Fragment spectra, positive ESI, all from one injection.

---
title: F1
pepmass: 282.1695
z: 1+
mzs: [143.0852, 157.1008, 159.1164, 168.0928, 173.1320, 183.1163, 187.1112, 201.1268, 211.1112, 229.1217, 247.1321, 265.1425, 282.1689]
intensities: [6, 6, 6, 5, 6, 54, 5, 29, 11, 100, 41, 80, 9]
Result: The ion is C15H24NO4+. Confidence 1.00. Observed at 6.0 min.

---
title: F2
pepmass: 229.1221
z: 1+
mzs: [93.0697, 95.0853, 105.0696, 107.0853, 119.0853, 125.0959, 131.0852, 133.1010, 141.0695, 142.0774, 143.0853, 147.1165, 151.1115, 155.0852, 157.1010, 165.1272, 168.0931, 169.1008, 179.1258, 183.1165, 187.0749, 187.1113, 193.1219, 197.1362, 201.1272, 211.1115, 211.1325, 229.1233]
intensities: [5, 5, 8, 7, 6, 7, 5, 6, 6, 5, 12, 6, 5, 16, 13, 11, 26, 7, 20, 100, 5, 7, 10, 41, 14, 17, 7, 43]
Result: The ion is C15H17O2+. Confidence 1.00. Observed at 5.9 min.

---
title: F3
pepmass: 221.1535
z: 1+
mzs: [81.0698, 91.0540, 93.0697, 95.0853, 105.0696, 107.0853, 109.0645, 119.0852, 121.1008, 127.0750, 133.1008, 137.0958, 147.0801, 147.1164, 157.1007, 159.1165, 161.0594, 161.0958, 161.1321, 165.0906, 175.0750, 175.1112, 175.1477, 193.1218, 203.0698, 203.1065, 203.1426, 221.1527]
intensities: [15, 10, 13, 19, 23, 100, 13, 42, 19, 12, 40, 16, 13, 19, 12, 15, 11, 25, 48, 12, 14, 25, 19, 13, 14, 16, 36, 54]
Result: The ion is C14H21O2+. Confidence 1.00. Observed at 5.9 min.

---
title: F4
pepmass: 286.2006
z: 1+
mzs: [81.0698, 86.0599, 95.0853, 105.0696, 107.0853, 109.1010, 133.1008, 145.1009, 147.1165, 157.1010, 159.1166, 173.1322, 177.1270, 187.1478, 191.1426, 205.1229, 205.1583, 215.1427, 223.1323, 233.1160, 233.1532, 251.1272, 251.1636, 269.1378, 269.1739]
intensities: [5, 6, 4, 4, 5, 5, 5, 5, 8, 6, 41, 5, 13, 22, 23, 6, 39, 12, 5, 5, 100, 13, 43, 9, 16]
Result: The ion is C15H28NO4+. Class: Prenol lipids. Confidence 1.00. Observed at 6.0 min.

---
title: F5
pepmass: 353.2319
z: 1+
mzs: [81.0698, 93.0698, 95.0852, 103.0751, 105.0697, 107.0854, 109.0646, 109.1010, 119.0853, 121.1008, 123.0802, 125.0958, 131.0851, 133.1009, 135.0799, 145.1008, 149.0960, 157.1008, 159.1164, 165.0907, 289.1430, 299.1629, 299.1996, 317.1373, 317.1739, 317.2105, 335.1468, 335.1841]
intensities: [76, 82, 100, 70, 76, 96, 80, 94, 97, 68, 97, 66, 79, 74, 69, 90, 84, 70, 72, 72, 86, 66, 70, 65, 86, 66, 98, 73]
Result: Ion C20H33O5+, likely [M+H]+ of C20H32O5; structure open. Confidence 0.98. Observed at 6.0 min.

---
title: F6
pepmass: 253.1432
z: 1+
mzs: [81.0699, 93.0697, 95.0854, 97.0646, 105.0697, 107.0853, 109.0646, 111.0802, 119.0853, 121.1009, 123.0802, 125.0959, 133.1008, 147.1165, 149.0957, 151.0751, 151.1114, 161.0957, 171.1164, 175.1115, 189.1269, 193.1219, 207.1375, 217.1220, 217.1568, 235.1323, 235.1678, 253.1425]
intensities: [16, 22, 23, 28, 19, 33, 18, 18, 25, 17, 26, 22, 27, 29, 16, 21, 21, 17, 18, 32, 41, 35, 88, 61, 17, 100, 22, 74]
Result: The ion is C14H21O4+. Confidence 1.00. Observed at 6.0 min.

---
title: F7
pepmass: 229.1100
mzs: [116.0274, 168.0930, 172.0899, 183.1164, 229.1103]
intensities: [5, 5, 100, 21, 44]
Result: Not annotated. Observed at 6.0 min.

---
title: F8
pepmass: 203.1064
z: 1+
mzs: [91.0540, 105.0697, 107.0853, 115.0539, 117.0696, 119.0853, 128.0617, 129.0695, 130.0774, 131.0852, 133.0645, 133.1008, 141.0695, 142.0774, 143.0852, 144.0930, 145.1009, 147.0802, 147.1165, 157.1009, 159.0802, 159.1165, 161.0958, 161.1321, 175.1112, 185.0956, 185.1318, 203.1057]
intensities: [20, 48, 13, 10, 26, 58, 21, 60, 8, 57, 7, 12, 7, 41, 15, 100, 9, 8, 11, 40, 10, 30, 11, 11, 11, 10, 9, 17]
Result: The ion is C13H15O2+. Confidence 1.00. Observed at 5.9 min.
